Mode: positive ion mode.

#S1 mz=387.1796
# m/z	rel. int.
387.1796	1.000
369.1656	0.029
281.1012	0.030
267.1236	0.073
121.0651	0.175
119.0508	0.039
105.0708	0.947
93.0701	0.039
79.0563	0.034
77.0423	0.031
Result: Ion C22H27O6+, likely [M+H]+ of C22H26O6; structure open. Observed at 0.6 min.
Ranked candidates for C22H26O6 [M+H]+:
Cc1ccc(C2OC3COC(c4ccc(C)cc4)OC3C(C(O)CO)O2)cc1: 0.51
Cc1ccc(C2OCC(C3OC(c4ccc(C)cc4)OC3C(O)CO)O2)cc1: 0.05
Cc1ccc(C2OCC(C(O)C(O)C3COC(c4ccc(C)cc4)O3)O2)cc1: 0.04
something else: 0.40
Annotated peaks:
93.0701 C7H9+
105.0708 C8H9+
121.0651 C8H9O+
267.1236 C14H19O5+
387.1796 C22H27O6+ precursor

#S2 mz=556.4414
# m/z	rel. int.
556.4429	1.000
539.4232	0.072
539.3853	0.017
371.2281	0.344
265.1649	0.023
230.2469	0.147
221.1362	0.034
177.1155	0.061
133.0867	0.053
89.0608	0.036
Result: Composition C28H62NO9+; not identified further. Likely class: Organooxygen compounds. Observed at 1.0 min.
Annotated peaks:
89.0608 C4H9O2+
133.0867 C6H13O3+
177.1155 C11H15NO+•
230.2469 C14H32NO+
265.1649 C12H25O6+
371.2281 C16H35O9+
556.4429 C28H62NO9+ precursor

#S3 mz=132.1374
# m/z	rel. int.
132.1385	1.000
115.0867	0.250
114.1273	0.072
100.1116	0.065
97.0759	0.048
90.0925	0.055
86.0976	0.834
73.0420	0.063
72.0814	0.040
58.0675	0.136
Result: Ion C7H18NO+, likely [M+H]+ of C7H17NO; structure open. Observed at 1.0 min.
Annotated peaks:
72.0814 C4H10N+
86.0976 C5H12N+
90.0925 C4H12NO+
100.1116 C6H14N+
114.1273 C7H16N+
132.1385 C7H18NO+ precursor

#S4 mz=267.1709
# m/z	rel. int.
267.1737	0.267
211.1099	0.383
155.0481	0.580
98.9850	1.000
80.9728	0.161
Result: Tributyl phosphate, CCCCOP(=O)(OCCCC)OCCCC; C12H27O4P, [M+H]+. No standard was run. Likely class: Organic phosphoric acids and derivatives. Observed at 1.1 min.
Ranked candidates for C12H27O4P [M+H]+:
Tributyl phosphate, CCCCOP(=O)(OCCCC)OCCCC: 0.92
something else: 0.08
Annotated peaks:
80.9728 H2O3P+
98.9850 H4O4P+
211.1099 C8H20O4P+ from *OP(=O)(OCCCC)OCCCC
267.1737 C12H28O4P+ precursor

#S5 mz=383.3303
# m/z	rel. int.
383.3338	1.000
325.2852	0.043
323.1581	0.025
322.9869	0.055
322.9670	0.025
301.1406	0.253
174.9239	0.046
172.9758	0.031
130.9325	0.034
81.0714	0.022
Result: Not annotated. Observed at 1.2 min.

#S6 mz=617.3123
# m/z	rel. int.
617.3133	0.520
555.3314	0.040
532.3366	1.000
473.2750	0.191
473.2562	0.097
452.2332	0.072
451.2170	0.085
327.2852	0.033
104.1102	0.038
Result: Not annotated. Observed at 2.0 min.

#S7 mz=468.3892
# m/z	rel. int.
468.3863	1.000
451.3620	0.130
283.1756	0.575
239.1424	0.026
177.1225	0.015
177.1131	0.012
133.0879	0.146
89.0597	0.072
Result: Composition C24H54NO7+; not identified further. Observed at 2.6 min.
Annotated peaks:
283.1756 C12H27O7+
451.3620 C24H51O7+
468.3863 C24H54NO7+ precursor

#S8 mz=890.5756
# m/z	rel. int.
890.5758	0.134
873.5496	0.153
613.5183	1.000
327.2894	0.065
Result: Ion C46H85NO13P+, likely [M+NH4]+ of C46H81O13P; structure open. Likely class: Glycerophospholipids. Observed at 5.5 min.
Annotated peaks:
327.2894 C20H39O3+
613.5183 C40H69O4+
873.5496 C46H82O13P+
890.5758 C46H85NO13P+ precursor

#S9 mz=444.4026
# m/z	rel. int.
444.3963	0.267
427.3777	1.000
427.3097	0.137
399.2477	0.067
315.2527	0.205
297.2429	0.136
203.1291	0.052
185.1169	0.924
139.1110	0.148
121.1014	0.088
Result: Ion C26H54NO4+, likely [M+NH4]+ of C26H50O4; structure open. Likely class: Fatty Acyls. Observed at 5.7 min.
Ranked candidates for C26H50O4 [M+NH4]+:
Dioctyl sebacate, CCCCCCCCOC(=O)CCCCCCCCC(=O)OCCCCCCCC: 0.30
bis (2ethylhexyl) sebacate, CCCCC(CC)COC(=O)CCCCCCCCC(=O)OCC(CC)CCCC: 0.09
bis(6-methylheptyl) decanedioate, CC(C)CCCCCOC(=O)CCCCCCCCC(=O)OCCCCCC(C)C: 0.07
something else: 0.54
Annotated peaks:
121.1014 C9H13+
139.1110 C9H15O+
185.1169 C10H17O3+
203.1291 C10H19O4+
315.2527 C18H35O4+
427.3777 C26H51O4+

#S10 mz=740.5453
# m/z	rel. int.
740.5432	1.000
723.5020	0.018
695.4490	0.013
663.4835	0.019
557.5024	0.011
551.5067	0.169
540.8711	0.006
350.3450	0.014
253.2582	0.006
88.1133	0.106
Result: The ion is best explained as C38H79NO10P+. Observed at 5.7 min.
Annotated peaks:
551.5067 C35H67O4+
740.5432 C38H79NO10P+ precursor

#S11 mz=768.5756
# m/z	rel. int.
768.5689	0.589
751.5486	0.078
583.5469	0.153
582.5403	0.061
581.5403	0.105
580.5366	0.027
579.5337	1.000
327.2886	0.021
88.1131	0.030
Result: phosphatidylglycerol (or its isomer BMP); PG 34:0; C40H79O10P; [M+NH4]+. Observed at 6.2 min.
Annotated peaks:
579.5337 C37H71O4+
751.5486 C40H80O10P+
768.5689 C40H83NO10P+ precursor

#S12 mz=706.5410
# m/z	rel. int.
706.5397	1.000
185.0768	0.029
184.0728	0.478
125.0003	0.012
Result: Ion C38H77NO8P+, likely [M+H]+ of C38H76NO8P; structure open. Observed at 6.2 min.
Annotated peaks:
184.0728 C5H15NO4P+
706.5397 C38H77NO8P+ precursor

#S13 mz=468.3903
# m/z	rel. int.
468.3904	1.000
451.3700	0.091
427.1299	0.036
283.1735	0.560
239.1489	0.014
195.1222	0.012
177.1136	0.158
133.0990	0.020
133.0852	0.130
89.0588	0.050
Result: Ion C24H54NO7+, likely [M+NH4]+ of C24H50O7; structure open. Observed at 6.9 min.
Ranked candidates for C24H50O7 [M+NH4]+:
Hexaethylene glycol monododecyl ether, CCCCCCCCCCCCOCCOCCOCCOCCOCCOCCO: 0.30
CCCCCCCCCCC(C)OCCOCCOCCOCCOCCOCCO (in silico): 0.07
CC(C)CC(C)CC(CC(C)C)OCCOCCOCCOCCOCCOCCO: 0.07
something else: 0.56
Annotated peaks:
283.1735 C12H27O7+
468.3904 C24H54NO7+ precursor

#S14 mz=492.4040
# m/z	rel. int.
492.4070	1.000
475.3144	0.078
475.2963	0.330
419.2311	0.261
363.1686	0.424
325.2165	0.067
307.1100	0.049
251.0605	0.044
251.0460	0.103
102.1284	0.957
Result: Unknown. Observed at 6.9 min.

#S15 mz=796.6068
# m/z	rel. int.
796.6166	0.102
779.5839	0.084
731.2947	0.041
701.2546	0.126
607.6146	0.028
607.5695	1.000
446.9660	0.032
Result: PG 36:0, C42H83O10P, [M+NH4]+; phosphatidylglycerol (or its isomer BMP) by its class-specific fragments. Sum composition; the individual chains are not resolved. Observed at 6.9 min.
Annotated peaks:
607.5695 C39H75O4+
779.5839 C42H84O10P+
796.6166 C42H87NO10P+ precursor

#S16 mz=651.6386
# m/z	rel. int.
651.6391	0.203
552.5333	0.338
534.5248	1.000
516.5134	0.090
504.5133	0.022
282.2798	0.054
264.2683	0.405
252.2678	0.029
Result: [M+NH4]+ of Cer 41:2;O2, C41H79NO3. Observed at 7.1 min.
Annotated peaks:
264.2683 C18H34N+
282.2798 C18H36NO+
534.5248 C35H68NO2+
552.5333 C35H70NO3+
651.6391 C41H83N2O3+ precursor

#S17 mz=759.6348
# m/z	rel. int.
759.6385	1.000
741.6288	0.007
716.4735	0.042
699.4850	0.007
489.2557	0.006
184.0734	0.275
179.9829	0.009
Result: Lipid: SM 38:1;O2 (C43H87N2O6P, [M+H]+). Sum composition; the individual chains are not resolved. Observed at 7.4 min.
Annotated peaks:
184.0734 C5H15NO4P+
759.6385 C43H88N2O6P+ precursor

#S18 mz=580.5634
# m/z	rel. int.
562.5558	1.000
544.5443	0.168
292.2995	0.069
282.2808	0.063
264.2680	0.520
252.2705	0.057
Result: Head-group and chain ions give ceramide: Cer 18:1;O2/19:0, C37H73NO3, [M+H]+. Observed at 7.7 min.
Annotated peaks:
252.2705 C17H34N+
264.2680 C18H34N+
282.2808 C18H36NO+
292.2995 C20H38N+
544.5443 C37H70NO+
562.5558 C37H72NO2+

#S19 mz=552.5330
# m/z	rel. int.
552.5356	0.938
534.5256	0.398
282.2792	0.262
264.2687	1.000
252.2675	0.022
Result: Ion C35H70NO3+, likely [M+H]+ of C35H69NO3; structure open. Observed at 7.8 min.
Annotated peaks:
264.2687 C18H34N+
282.2792 C18H36NO+
534.5256 C35H68NO2+
552.5356 C35H70NO3+ precursor

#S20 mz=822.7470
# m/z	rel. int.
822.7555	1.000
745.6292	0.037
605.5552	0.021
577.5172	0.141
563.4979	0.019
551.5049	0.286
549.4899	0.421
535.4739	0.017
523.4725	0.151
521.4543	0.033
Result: Ion C51H100NO6+, likely [M+NH4]+ of C51H96O6; structure open. Observed at 10.3 min.
Annotated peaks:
521.4543 C33H61O4+
523.4725 C33H63O4+
535.4739 C34H63O4+
549.4899 C35H65O4+
551.5049 C35H67O4+
577.5172 C37H69O4+
605.5552 C39H73O4+
822.7555 C51H100NO6+ precursor

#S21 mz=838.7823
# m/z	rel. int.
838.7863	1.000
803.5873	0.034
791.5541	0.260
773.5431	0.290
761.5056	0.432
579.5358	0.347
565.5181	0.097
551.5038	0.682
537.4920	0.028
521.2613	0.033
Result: Level 3: TG 49:0 | C52H100O6 | [M+NH4]+. Observed at 10.7 min.
Annotated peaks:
537.4920 C34H65O4+
551.5038 C35H67O4+
565.5181 C36H69O4+
579.5358 C37H71O4+
838.7863 C52H104NO6+ precursor

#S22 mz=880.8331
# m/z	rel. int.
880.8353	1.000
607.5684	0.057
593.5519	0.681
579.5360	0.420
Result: Ion C55H110NO6+, likely [M+NH4]+ of C55H106O6; structure open. Likely class: Glycerolipids. Observed at 11.0 min.
Annotated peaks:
579.5360 C37H71O4+
593.5519 C38H73O4+
607.5684 C39H75O4+
880.8353 C55H110NO6+ precursor

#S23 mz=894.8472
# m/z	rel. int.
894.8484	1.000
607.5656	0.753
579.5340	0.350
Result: Ion C56H112NO6+, likely [M+NH4]+ of C56H108O6; structure open. Observed at 11.1 min.
Annotated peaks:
579.5340 C37H71O4+
607.5656 C39H75O4+
894.8484 C56H112NO6+ precursor

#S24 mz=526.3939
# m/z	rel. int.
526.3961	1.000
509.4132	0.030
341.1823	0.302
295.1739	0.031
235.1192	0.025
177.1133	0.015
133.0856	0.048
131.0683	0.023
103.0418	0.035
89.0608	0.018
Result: Ion C26H56NO9+, likely [M+NH4]+ of C26H52O9; structure open. Observed at 12.6 min.
Annotated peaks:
89.0608 C4H9O2+
133.0856 C6H13O3+
177.1133 C8H17O4+
235.1192 C10H19O6+
295.1739 C13H27O7+
341.1823 C14H29O9+
526.3961 C26H56NO9+ precursor

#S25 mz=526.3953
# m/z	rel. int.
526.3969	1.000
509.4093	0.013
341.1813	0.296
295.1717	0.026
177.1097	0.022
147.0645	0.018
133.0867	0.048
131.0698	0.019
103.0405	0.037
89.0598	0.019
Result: Ion C26H56NO9+, likely [M+NH4]+ of C26H52O9; structure open. Observed at 14.6 min.
Annotated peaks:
89.0598 C4H9O2+
131.0698 C6H11O3+
133.0867 C6H13O3+
147.0645 C6H11O4+
341.1813 C14H29O9+
526.3969 C26H56NO9+ precursor

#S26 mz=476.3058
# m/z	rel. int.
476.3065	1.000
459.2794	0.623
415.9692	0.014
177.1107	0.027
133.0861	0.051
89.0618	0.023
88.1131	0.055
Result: decaethylene glycol, OCCOCCOCCOCCOCCOCCOCCOCCOCCOCCO; C20H42O11, [M+NH4]+. No standard was run. Observed at 14.7 min.
Ranked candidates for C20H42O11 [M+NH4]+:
decaethylene glycol, OCCOCCOCCOCCOCCOCCOCCOCCOCCOCCO: 0.92
something else: 0.08
Annotated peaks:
133.0861 C6H13O3+ from *CCOCCOCCO
459.2794 C20H43O11+
476.3065 C20H46NO11+ precursor

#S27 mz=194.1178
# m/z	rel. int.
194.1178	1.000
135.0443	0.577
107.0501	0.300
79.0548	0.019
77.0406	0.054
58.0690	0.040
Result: Composition C11H16NO2+; not identified further. Observed at 17.8 min.
Annotated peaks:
107.0501 C7H7O+
135.0443 C8H7O2+
194.1178 C11H16NO2+ precursor

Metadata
Sample metadata: method: positive mode; run type: standard; material: lipid standards
Data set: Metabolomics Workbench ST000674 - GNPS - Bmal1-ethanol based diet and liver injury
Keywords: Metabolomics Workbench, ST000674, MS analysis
